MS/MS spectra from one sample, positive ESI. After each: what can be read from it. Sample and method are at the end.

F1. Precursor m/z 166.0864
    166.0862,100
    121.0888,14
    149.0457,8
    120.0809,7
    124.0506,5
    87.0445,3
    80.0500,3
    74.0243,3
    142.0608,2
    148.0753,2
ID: Ion C9H12NO2+, likely [M+H]+ of C9H11NO2; structure open. Likely class: Pyridines and derivatives. Estimated probability 0.91. Elutes at 1.3 min.
Peaks:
- 166.0862 C9H12NO2+ (precursor)
- 148.0753 C9H10NO+ (loss of H2O)
- 121.0888 C8H11N+•
- 120.0809 C8H10N+ (loss of CH2O2)
- 87.0445 C4H7O2+ (loss of C5H5N)
- 80.0500 C5H6N+ (loss of C4H6O2)
- 74.0243 C2H4NO2+ (loss of C7H8)

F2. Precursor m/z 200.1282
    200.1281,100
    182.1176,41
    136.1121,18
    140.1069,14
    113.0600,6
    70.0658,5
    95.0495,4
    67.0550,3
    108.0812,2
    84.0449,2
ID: Ion C10H18NO3+, likely [M+H]+ of C10H17NO3; structure open. Estimated probability 0.94. Elutes at 1.4 min.
Peaks:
- 200.1281 C10H18NO3+ (precursor)
- 182.1176 C10H16NO2+ (loss of H2O)
- 140.1069 C8H14NO+ (loss of C2H4O2)
- 136.1121 C9H14N+ (loss of CH2O2 + H2O)
- 113.0600 C6H9O2+ (loss of C4H9NO)
- 108.0812 C7H10N+ (loss of C3H8O3)
- 95.0495 C6H7O+ (loss of C4H11NO2)
- 84.0449 C4H6NO+ (loss of C6H12O2)
- 70.0658 C4H8N+ (loss of C6H10O3)
- 67.0550 C5H7+ (loss of C5H11NO3)

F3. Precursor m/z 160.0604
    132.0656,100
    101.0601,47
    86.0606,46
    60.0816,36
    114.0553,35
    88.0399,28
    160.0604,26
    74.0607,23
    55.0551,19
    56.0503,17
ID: The ion is C6H10NO4+. Likely class: Carboxylic acids and derivatives. May be an in-source fragment. Estimated probability 0.99. Elutes at 1.3 min.
Peaks:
- 160.0604 C6H10NO4+ (precursor)
- 132.0656 C5H10NO3+ (loss of CO)
- 114.0553 C5H8NO2+ (loss of CH2O2)
- 101.0601 C5H9O2+ (loss of CHNO2)
- 88.0399 C3H6NO2+ (loss of C3H4O2)
- 86.0606 C4H8NO+ (loss of C2H2O3)
- 74.0607 C3H8NO+ (loss of C3H2O3)
- 60.0816 C3H10N+ (loss of C3O4)
- 56.0503 C3H6N+ (loss of C3H4O4)
- 55.0551 C4H7+ (loss of C2H3NO4)

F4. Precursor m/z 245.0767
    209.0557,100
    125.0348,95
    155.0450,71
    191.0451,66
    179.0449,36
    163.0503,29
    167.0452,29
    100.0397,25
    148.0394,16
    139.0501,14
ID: Pseudouridine, C9H12N2O6, [M+H]+, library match (level 2). SMILES c1(O)nc(O)ncc1C1OC(CO)C(O)C1O. (Nucleosides, nucleotides, and analogues > Nucleoside and nucleotide analogues). Elutes at 1.3 min.
Peaks:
- 209.0557 C9H9N2O4+ (loss of 2 H2O)
- 191.0451 C9H7N2O3+ (loss of 3 H2O)
- 179.0449 C8H7N2O3+ (loss of CH6O3)
- 167.0452 C7H7N2O3+ (loss of C2H6O3)
- 163.0503 C8H7N2O2+ (loss of CH6O4)
- 155.0450 C6H7N2O3+ (loss of C3H6O3)
- 148.0394 C8H6NO2+ (loss of CH7NO4)
- 139.0501 C6H7N2O2+ (loss of C3H6O4)
- 125.0348 C5H5N2O2+ (loss of C4H8O4)
- 100.0397 C4H6NO2+ (loss of C5H7NO4)

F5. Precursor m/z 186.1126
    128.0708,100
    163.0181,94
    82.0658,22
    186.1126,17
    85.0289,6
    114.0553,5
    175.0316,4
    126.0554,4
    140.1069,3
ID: The ion is C9H16NO3+. Likely class: Carboxylic acids and derivatives. Estimated probability 1.00. Elutes at 1.6 min.
Possible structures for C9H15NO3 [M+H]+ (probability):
- CC(=O)CC(C)NC1CCOC1=O (in silico) 0.07
- C=CC(NC(C)CC(C)=O)C(=O)O (in silico) 0.03
- not listed 0.90
Peaks:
- 186.1126 C9H16NO3+ (precursor)
- 128.0708 C6H10NO2+ (loss of C3H6O)
- 114.0553 C5H8NO2+ (loss of C4H8O)
- 85.0289 C4H5O2+ (loss of C5H11NO)
- 82.0658 C5H8N+ (loss of C4H8O3)

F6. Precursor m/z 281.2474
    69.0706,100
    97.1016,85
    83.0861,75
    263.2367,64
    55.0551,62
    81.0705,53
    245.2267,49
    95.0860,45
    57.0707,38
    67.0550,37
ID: The ion is C18H33O2+. Likely class: Fatty Acyls. Estimated probability 1.00. Elutes at 1.9 min.
Peaks:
- 245.2267 C18H29+ (loss of 2 H2O)
- 97.1016 C7H13+ (loss of C11H20O2)
- 95.0860 C7H11+ (loss of C11H22O2)
- 83.0861 C6H11+ (loss of C12H22O2)
- 81.0705 C6H9+
- 69.0706 C5H9+
- 67.0550 C5H7+
- 57.0707 C4H9+
- 55.0551 C4H7+

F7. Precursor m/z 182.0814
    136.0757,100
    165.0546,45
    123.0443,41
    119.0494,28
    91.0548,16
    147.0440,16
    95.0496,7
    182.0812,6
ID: The ion is C9H12NO3+. Likely class: Carboxylic acids and derivatives. Estimated probability 1.00. Elutes at 1.4 min.
Peaks:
- 182.0812 C9H12NO3+ (precursor)
- 165.0546 C9H9O3+ (loss of NH3)
- 147.0440 C9H7O2+ (loss of H2O + NH3)
- 136.0757 C8H10NO+ (loss of CH2O2)
- 123.0443 C7H7O2+ (loss of C2H5NO)
- 119.0494 C8H7O+ (loss of CH5NO2)
- 95.0496 C6H7O+ (loss of C3H5NO2)
- 91.0548 C7H7+ (loss of C2H5NO3)

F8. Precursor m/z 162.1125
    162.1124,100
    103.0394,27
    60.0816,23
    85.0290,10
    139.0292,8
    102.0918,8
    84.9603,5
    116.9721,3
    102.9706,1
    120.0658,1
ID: The ion is C7H16NO3+. Likely class: Organonitrogen compounds. Estimated probability 1.00. Elutes at 1.5 min.
Peaks:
- 162.1124 C7H16NO3+ (precursor)
- 120.0658 C4H10NO3+ (loss of C3H6)
- 103.0394 C4H7O3+ (loss of C3H9N)
- 102.0918 C5H12NO+ (loss of C2H4O2)
- 85.0290 C4H5O2+ (loss of C3H11NO)
- 60.0816 C3H10N+ (loss of C4H6O3)

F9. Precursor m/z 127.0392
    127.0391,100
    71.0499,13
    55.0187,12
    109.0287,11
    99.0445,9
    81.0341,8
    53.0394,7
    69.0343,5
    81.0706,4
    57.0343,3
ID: The ion is C6H7O3+. Likely class: Pyrans. Estimated probability 1.00. Elutes at 1.4 min.
Peaks:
- 127.0391 C6H7O3+ (precursor)
- 109.0287 C6H5O2+ (loss of H2O)
- 99.0445 C5H7O2+ (loss of CO)
- 81.0341 C5H5O+ (loss of CH2O2)
- 71.0499 C4H7O+ (loss of C2O2)
- 69.0343 C4H5O+ (loss of C2H2O2)
- 57.0343 C3H5O+ (loss of C3H2O2)
- 55.0187 C3H3O+ (loss of C3H4O2)
- 53.0394 C4H5+ (loss of C2H2O3)

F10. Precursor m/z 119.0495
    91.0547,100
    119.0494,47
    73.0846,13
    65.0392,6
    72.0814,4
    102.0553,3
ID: The ion is C8H7O+. Estimated probability 0.99. Elutes at 1.5 min.
Possible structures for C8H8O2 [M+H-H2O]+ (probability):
- Phenylacetic acid, O=C(O)Cc1ccccc1 0.30
- not listed 0.70
Peaks:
- 119.0494 C8H7O+ (precursor)
- 91.0547 C7H7+ (loss of CO)
- 65.0392 C5H5+ (loss of C3H2O)

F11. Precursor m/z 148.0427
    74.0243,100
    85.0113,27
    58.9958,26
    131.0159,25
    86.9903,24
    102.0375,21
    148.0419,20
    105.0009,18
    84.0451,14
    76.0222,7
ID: The ion is C5H10NO2S+. Likely class: Carboxylic acids and derivatives. Estimated probability 1.00. Elutes at 1.3 min.
Peaks:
- 148.0419 C5H10NO2S+ (precursor)
- 131.0159 C5H7O2S+ (loss of NH3)
- 105.0009 C3H5O2S+ (loss of C2H5N)
- 102.0375 C4H8NS+ (loss of CH2O2)
- 86.9903 C3H3OS+ (loss of C2H7NO)
- 85.0113 C4H5S+ (loss of CH5NO2)
- 84.0451 C4H6NO+ (loss of CH4OS)
- 76.0222 C2H6NS+ (loss of C3H4O2)
- 74.0243 C2H4NO2+ (loss of C3H6S)
- 58.9958 C2H3S+ (loss of C3H7NO2)

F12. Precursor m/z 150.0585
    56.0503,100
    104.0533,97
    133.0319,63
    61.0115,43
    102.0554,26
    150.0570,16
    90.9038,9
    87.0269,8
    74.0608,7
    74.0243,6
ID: Neutral formula C5H11NO2S ([M+H]+); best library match Methionine, SMILES CSCCC(N)C(=O)O. Belongs to Organic acids and derivatives > Carboxylic acids and derivatives. Elutes at 1.6 min.
Peaks:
- 133.0319 C5H9O2S+ (loss of NH3)
- 104.0533 C4H10NS+ (loss of CH2O2)
- 102.0554 C4H8NO2+ (loss of CH4S)
- 87.0269 C4H7S+ (loss of CH5NO2)
- 74.0608 C3H8NO+ (loss of C2H4OS)
- 74.0243 C2H4NO2+ (loss of C3H8S)
- 61.0115 C2H5S+ (loss of C3H7NO2)
- 56.0503 C3H6N+ (loss of C2H6O2S)

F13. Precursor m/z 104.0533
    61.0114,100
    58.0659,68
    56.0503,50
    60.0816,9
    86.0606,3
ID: The ion is C4H10NS+. May be an in-source fragment. Estimated probability 1.00. Elutes at 1.3 min.
Peaks:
- 61.0114 C2H5S+ (loss of C2H5N)
- 60.0816 C3H10N+ (loss of CS)
- 58.0659 C3H8N+ (loss of CH2S)
- 56.0503 C3H6N+ (loss of CH4S)

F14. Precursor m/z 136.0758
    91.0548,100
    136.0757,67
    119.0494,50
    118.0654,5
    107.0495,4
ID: The ion is C8H10NO+. May be an in-source fragment. Estimated probability 1.00. Elutes at 1.4 min.
Peaks:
- 136.0757 C8H10NO+ (precursor)
- 119.0494 C8H7O+ (loss of NH3)
- 118.0654 C8H8N+ (loss of H2O)
- 91.0548 C7H7+ (loss of CH3NO)

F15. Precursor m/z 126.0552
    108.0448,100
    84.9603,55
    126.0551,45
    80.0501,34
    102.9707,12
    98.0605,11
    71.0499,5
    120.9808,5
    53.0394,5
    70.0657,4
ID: Ion C6H8NO2+, likely [M+H]+ of C6H7NO2; structure open. Likely class: Phenols. Estimated probability 0.94. Elutes at 1.8 min.
Possible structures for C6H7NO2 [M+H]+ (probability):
- 4-aminobenzene-1,3-diol, Nc1ccc(O)cc1O 0.09
- 4-Aminocatechol, Nc1ccc(O)c(O)c1 0.09
- 3-aminobenzene-1,2-diol, Nc1cccc(O)c1O 0.07
- 2-aminobenzene-1,3-diol, Nc1c(O)cccc1O 0.05
- aminohydroquinone, Nc1cc(O)ccc1O 0.04
- not listed 0.66
Peaks:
- 126.0551 C6H8NO2+ (precursor)
- 108.0448 C6H6NO+ (loss of H2O)
- 98.0605 C5H8NO+ (loss of CO)
- 80.0501 C5H6N+ (loss of CH2O2)
- 71.0499 C4H7O+ (loss of C2HNO)
- 70.0657 C4H8N+ (loss of C2O2)
- 53.0394 C4H5+ (loss of C2H3NO2)

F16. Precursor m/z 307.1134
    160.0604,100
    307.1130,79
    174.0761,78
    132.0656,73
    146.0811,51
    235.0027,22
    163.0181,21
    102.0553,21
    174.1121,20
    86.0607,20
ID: Ion C11H19N2O8+, likely [M+H]+ of C11H18N2O8; structure open. Likely class: Carboxylic acids and derivatives. Estimated probability 0.95. Elutes at 1.4 min.
Possible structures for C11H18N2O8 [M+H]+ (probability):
- CC(C(=O)O)N(CCN(CC(=O)O)CC(=O)O)CC(=O)O 0.14
- COC(=O)CN(CCN(CC(=O)O)CC(=O)O)CC(=O)O (in silico) 0.04
- CC(CN(CC(=O)O)CC(=O)O)N(CC(=O)O)CC(=O)O 0.03
- not listed 0.79
Peaks:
- 307.1130 C11H19N2O8+ (precursor)
- 174.0761 C7H12NO4+ (loss of C4H7NO4)
- 160.0604 C6H10NO4+ (loss of C5H9NO4)
- 146.0811 C6H12NO3+ (loss of C5H7NO5)
- 132.0656 C5H10NO3+ (loss of C6H9NO5)
- 102.0553 C4H8NO2+
- 86.0607 C4H8NO+

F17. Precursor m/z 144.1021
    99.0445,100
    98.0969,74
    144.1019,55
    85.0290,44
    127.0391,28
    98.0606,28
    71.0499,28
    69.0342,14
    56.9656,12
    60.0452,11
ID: The ion is C7H14NO2+. Estimated probability 1.00. Elutes at 2.0 min.
Peaks:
- 144.1019 C7H14NO2+ (precursor)
- 99.0445 C5H7O2+ (loss of C2H7N)
- 98.0969 C6H12N+ (loss of CH2O2)
- 98.0606 C5H8NO+ (loss of C2H6O)
- 85.0290 C4H5O2+ (loss of C3H9N)
- 71.0499 C4H7O+ (loss of C3H7NO)
- 69.0342 C4H5O+ (loss of C3H9NO)
- 60.0452 C2H6NO+ (loss of C5H8O)

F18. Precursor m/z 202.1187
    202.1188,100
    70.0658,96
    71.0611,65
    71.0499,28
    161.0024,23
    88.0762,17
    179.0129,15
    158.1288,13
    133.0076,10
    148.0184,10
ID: [M+H]+ of C8H15N3O3. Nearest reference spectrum 2-Oxo-5-(3,3-dimethylguanidine-1-yl)pentanoic acid, CN(C)C(=N)NCCCC(=O)C(=O)O; the fit is partial, so an isomer is as likely. Elutes at 1.3 min.
Peaks:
- 202.1188 C8H16N3O3+ (precursor)
- 158.1288 C7H16N3O+ (loss of CO2)
- 71.0611 C3H7N2+ (loss of C5H9NO3)
- 70.0658 C4H8N+ (loss of C4H8N2O3)

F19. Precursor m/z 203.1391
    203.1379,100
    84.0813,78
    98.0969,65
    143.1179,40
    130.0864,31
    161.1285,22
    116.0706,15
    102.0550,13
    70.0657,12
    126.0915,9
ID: The ion is C9H19N2O3+. Likely class: Carboxylic acids and derivatives. Estimated probability 1.00. Elutes at 1.2 min.
Peaks:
- 203.1379 C9H19N2O3+ (precursor)
- 161.1285 C7H17N2O2+ (loss of C2H2O)
- 143.1179 C7H15N2O+ (loss of C2H4O2)
- 130.0864 C6H12NO2+ (loss of C3H7NO)
- 126.0915 C7H12NO+ (loss of C2H7NO2)
- 116.0706 C5H10NO2+ (loss of C4H9NO)
- 102.0550 C4H8NO2+ (loss of C5H11NO)
- 98.0969 C6H12N+ (loss of C3H7NO3)
- 84.0813 C5H10N+ (loss of C4H9NO3)
- 70.0657 C4H8N+ (loss of C5H11NO3)

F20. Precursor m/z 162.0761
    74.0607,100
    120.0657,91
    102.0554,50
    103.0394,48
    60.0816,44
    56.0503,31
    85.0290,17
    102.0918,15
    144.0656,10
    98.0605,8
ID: Ion C6H12NO4+, likely [M+H]+ of C6H11NO4; structure open. Likely class: Carboxylic acids and derivatives. Estimated probability 0.99. Elutes at 1.4 min.
Possible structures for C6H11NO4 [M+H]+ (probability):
- N-acetyl-threonine, CC(=O)NC(C(=O)O)C(C)O 0.16
- not listed 0.84
Peaks:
- 144.0656 C6H10NO3+ (loss of H2O)
- 120.0657 C4H10NO3+ (loss of C2H2O)
- 103.0394 C4H7O3+ (loss of C2H5NO)
- 102.0554 C4H8NO2+ (loss of C2H4O2)
- 98.0605 C5H8NO+ (loss of CH2O2 + H2O)
- 85.0290 C4H5O2+ (loss of C2H7NO2)
- 74.0607 C3H8NO+ (loss of C3H4O3)
- 60.0816 C3H10N+ (loss of C3H2O4)
- 56.0503 C3H6N+ (loss of C3H6O4)

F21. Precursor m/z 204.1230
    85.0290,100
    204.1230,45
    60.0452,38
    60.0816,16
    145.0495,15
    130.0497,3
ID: The ion is C9H18NO4+. Likely class: Carboxylic acids and derivatives. Estimated probability 1.00. Elutes at 1.7 min.
Peaks:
- 204.1230 C9H18NO4+ (precursor)
- 145.0495 C6H9O4+ (loss of C3H9N)
- 85.0290 C4H5O2+ (loss of C5H13NO2)
- 60.0816 C3H10N+ (loss of C6H8O4)
- 60.0452 C2H6NO+ (loss of C7H12O3)

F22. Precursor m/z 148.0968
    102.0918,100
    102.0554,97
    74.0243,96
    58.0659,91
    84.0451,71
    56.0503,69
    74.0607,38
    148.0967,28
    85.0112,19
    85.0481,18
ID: The ion is C6H14NO3+. Likely class: Carboxylic acids and derivatives. Estimated probability 1.00. Elutes at 1.4 min.
Peaks:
- 148.0967 C6H14NO3+ (precursor)
- 102.0918 C5H12NO+ (loss of CH2O2)
- 102.0554 C4H8NO2+ (loss of C2H6O)
- 84.0451 C4H6NO+ (loss of C2H8O2)
- 74.0607 C3H8NO+ (loss of C3H6O2)
- 74.0243 C2H4NO2+ (loss of C4H10O)
- 58.0659 C3H8N+ (loss of C3H6O3)
- 56.0503 C3H6N+ (loss of C3H8O3)

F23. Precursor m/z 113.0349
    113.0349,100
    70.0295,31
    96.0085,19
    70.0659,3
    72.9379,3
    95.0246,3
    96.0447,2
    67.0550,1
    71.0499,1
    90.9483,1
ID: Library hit: Uracil; C4H4N2O2; [M+H]+; O=c1cc[nH]c(=O)[nH]1. Isomers are not excluded. (Organoheterocyclic compounds > Diazines). Elutes at 1.5 min.
Peaks:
- 113.0349 C4H5N2O2+ (precursor)
- 96.0085 C4H2NO2+ (loss of NH3)
- 95.0246 C4H3N2O+ (loss of H2O)
- 70.0295 C3H4NO+ (loss of HNCO)

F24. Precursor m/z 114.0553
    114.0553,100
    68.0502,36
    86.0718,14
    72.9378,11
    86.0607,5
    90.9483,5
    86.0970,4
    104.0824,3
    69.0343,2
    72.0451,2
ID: The ion is C5H8NO2+. May be an in-source fragment. Estimated probability 0.94. Elutes at 1.4 min.
Peaks:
- 114.0553 C5H8NO2+ (precursor)
- 86.0607 C4H8NO+ (loss of CO)
- 72.0451 C3H6NO+ (loss of C2H2O)
- 69.0343 C4H5O+ (loss of CH3NO)
- 68.0502 C4H6N+ (loss of CH2O2)

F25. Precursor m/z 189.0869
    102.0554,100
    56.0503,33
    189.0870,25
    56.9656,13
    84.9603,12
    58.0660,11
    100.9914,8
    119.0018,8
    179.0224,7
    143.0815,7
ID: The ion is C7H13N2O4+. Likely class: Carboxylic acids and derivatives. May be an in-source fragment. Estimated probability 0.99. Elutes at 1.9 min.
Peaks:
- 189.0870 C7H13N2O4+ (precursor)
- 143.0815 C6H11N2O2+ (loss of CH2O2)
- 102.0554 C4H8NO2+ (loss of C3H5NO2)
- 58.0660 C3H8N+ (loss of C4H5NO4)
- 56.0503 C3H6N+ (loss of C4H7NO4)

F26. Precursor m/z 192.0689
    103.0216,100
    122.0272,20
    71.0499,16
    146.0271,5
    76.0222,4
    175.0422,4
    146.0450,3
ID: Ion C7H14NO3S+, likely [M+H]+ of C7H13NO3S; structure open. Likely class: Carboxylic acids and derivatives. Estimated probability 1.00. Elutes at 1.4 min.
Possible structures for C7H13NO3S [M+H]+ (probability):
- CC(=O)CCSCC(N)C(=O)O (in silico) 0.18
- 2-(4-hydroxybut-2-enylamino)-3-sulfanylpropanoic acid, O=C(O)C(CS)NCC=CCO 0.06
- 2-amino-3-(4-oxobutan-2-ylsulfanyl)propanoic acid, CC(CC=O)SCC(N)C(=O)O 0.04
- not listed 0.72
Peaks:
- 146.0271 C5H8NO2S+ (loss of C2H6O)
- 122.0272 C3H8NO2S+ (loss of C4H6O)
- 103.0216 C4H7OS+ (loss of C3H7NO2)
- 76.0222 C2H6NS+ (loss of C5H8O3)
- 71.0499 C4H7O+ (loss of C3H7NO2S)

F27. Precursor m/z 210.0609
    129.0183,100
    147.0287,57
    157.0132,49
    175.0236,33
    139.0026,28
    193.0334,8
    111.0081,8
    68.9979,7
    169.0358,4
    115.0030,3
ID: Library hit: Citric acid; C6H8O7; [M+NH4]+; C(=O)(O)CC(O)(CC(=O)O)C(=O)O. (Carboxylic acids and derivatives). Elutes at 1.3 min.
Peaks:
- 175.0236 C6H7O6+ (loss of H2O + NH3)
- 157.0132 C6H5O5+ (loss of 2 H2O + NH3)
- 147.0287 C5H7O5+ (loss of CH5NO2)
- 129.0183 C5H5O4+ (loss of CH7NO3)
- 115.0030 C4H3O4+ (loss of C2H9NO3)
- 111.0081 C5H3O3+ (loss of CH9NO4)
- 68.9979 C3HO2+ (loss of C3H11NO5)

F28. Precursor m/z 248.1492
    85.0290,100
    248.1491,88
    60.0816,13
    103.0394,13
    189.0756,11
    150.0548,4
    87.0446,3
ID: Lipid CAR 4:0;O (C11H21NO5, [M+H]+), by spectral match. Class: acylcarnitine. Elutes at 1.3 min.
Peaks:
- 248.1491 C11H22NO5+ (precursor)
- 189.0756 C8H13O5+ (loss of C3H9N)
- 103.0394 C4H7O3+ (loss of C7H15NO2)
- 85.0290 C4H5O2+ (loss of C7H17NO3)
- 60.0816 C3H10N+ (loss of C8H12O5)

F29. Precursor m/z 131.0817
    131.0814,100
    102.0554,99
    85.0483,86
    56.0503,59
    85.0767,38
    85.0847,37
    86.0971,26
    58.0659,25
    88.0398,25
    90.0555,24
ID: The ion is C5H11N2O2+. Likely class: Carboxylic acids and derivatives. Estimated probability 0.94. Elutes at 1.5 min.
Peaks:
- 131.0814 C5H11N2O2+ (precursor)
- 102.0554 C4H8NO2+ (loss of CH3N)
- 90.0555 C3H8NO2+ (loss of C2H3N)
- 88.0398 C3H6NO2+ (loss of C2H5N)
- 85.0767 C4H9N2+ (loss of CH2O2)
- 58.0659 C3H8N+ (loss of C2H3NO2)
- 56.0503 C3H6N+ (loss of C2H5NO2)

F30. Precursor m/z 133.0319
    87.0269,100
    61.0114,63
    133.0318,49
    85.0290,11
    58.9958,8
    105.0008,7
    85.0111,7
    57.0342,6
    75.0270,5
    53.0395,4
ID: Ion C5H9O2S+, likely [M+H]+ of C5H8O2S; structure open. Likely class: Lactones. Estimated probability 0.93. Elutes at 1.3 min.
Possible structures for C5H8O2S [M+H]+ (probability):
- 3-methylsulfanyloxolan-2-one, CSC1CCOC1=O 0.42
- not listed 0.58
Peaks:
- 133.0318 C5H9O2S+ (precursor)
- 105.0008 C3H5O2S+ (loss of C2H4)
- 87.0269 C4H7S+ (loss of CH2O2)
- 85.0290 C4H5O2+ (loss of CH4S)
- 85.0111 C4H5S+ (loss of CH4O2)
- 75.0270 C3H7S+ (loss of C2H2O2)
- 61.0114 C2H5S+ (loss of C3H4O2)
- 58.9958 C2H3S+ (loss of C3H6O2)
- 57.0342 C3H5O+ (loss of C2H4OS)
- 53.0395 C4H5+ (loss of CH4O2S)

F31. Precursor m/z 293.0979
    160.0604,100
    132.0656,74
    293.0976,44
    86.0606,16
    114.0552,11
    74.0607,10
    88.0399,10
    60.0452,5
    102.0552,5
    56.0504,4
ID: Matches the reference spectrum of EDTA. Formula C10H16N2O8, ion [M+H]+, structure O=C(O)CN(CCN(CC(=O)O)CC(=O)O)CC(=O)O. Stereochemistry is not determined. Belongs to Organic acids and derivatives / Carboxylic acids and derivatives. Elutes at 1.6 min.
Peaks:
- 293.0976 C10H17N2O8+ (precursor)
- 160.0604 C6H10NO4+ (loss of C4H7NO4)
- 132.0656 C5H10NO3+ (loss of C5H7NO5)
- 114.0552 C5H8NO2+ (loss of C5H9NO6)
- 102.0552 C4H8NO2+ (loss of C6H9NO6)
- 88.0399 C3H6NO2+
- 86.0606 C4H8NO+
- 74.0607 C3H8NO+
- 60.0452 C2H6NO+
- 56.0504 C3H6N+

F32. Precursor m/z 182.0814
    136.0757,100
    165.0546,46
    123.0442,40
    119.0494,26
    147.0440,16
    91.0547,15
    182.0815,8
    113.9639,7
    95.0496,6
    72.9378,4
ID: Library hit: Tyrosine; C9H11NO3; [M+H]+; NC(Cc1ccc(O)cc1)C(=O)O. Stereochemistry is not determined. (Organic acids and derivatives > Carboxylic acids and derivatives). Elutes at 1.8 min.
Peaks:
- 182.0815 C9H12NO3+ (precursor)
- 165.0546 C9H9O3+ (loss of NH3)
- 147.0440 C9H7O2+ (loss of H2O + NH3)
- 136.0757 C8H10NO+ (loss of CH2O2)
- 123.0442 C7H7O2+ (loss of C2H5NO)
- 119.0494 C8H7O+ (loss of CH5NO2)
- 95.0496 C6H7O+ (loss of C3H5NO2)
- 91.0547 C7H7+ (loss of C2H5NO3)

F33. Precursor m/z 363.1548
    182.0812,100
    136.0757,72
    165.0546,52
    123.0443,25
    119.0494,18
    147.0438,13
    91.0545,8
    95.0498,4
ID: The ion is C18H23N2O6+. Likely class: Carboxylic acids and derivatives. Estimated probability 1.00. Elutes at 1.5 min.
Peaks:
- 182.0812 C9H12NO3+ (loss of C9H11NO3)
- 165.0546 C9H9O3+ (loss of C9H14N2O3)
- 147.0438 C9H7O2+
- 136.0757 C8H10NO+
- 123.0443 C7H7O2+
- 119.0494 C8H7O+
- 91.0545 C7H7+

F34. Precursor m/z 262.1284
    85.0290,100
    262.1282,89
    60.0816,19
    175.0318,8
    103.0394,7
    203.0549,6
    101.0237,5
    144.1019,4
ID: C11H19NO6, seen as [M+H]+: CAR 4:1;O2. Class: acylcarnitine. Elutes at 1.4 min.
Peaks:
- 262.1282 C11H20NO6+ (precursor)
- 203.0549 C8H11O6+ (loss of C3H9N)
- 144.1019 C7H14NO2+ (loss of C4H6O4)
- 103.0394 C4H7O3+ (loss of C7H13NO3)
- 101.0237 C4H5O3+ (loss of C7H15NO3)
- 85.0290 C4H5O2+ (loss of C7H15NO4)
- 60.0816 C3H10N+

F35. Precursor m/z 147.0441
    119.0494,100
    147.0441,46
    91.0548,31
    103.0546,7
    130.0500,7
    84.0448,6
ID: The ion is C9H7O2+. May be an in-source fragment. Estimated probability 1.00. Elutes at 1.5 min.
Peaks:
- 147.0441 C9H7O2+ (precursor)
- 119.0494 C8H7O+ (loss of CO)
- 103.0546 C8H7+ (loss of CO2)
- 91.0548 C7H7+ (loss of C2O2)

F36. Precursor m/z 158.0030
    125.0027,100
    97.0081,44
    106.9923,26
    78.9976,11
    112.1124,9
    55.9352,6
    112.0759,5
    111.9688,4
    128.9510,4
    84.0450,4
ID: Not annotated. Elutes at 2.0 min.

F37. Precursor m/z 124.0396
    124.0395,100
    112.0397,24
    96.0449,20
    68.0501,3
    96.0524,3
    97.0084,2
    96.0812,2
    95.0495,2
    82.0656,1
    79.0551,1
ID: The ion is C6H6NO2+. Estimated probability 0.98. Elutes at 1.8 min.
Possible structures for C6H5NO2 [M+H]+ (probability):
- 5-hydroxypyridine-2-carbaldehyde, O=Cc1ccc(O)cn1 0.07
- 3-hydroxypyridine-2-carbaldehyde, O=Cc1ncccc1O 0.04
- 4-oxo-1H-pyridine-2-carbaldehyde, O=Cc1cc(=O)cc[nH]1 0.04
- [1,3]dioxolo[4,5-b]pyridine, c1cnc2c(c1)OCO2 0.04
- not listed 0.81
Peaks:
- 124.0395 C6H6NO2+ (precursor)
- 96.0449 C5H6NO+ (loss of CO)
- 68.0501 C4H6N+ (loss of C2O2)

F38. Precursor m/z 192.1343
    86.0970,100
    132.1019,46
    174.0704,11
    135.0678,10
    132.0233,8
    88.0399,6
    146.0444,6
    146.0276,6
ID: The ion is C7H18N3O3+. Likely class: Carboxylic acids and derivatives. Estimated probability 0.98. Elutes at 1.9 min.
Possible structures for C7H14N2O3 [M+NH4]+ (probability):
- CC(C)CC(NC(N)=O)C(=O)O 0.17
- not listed 0.83
Peaks:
- 132.1019 C6H14NO2+ (loss of CH4N2O)
- 88.0399 C3H6NO2+ (loss of C4H12N2O)
- 86.0970 C5H12N+ (loss of C2H6N2O3)

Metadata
Source: Homo sapiens
Study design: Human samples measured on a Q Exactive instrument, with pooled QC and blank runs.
Method: Q Exactive
Data set: data grenoble-08-06-2020-blabla
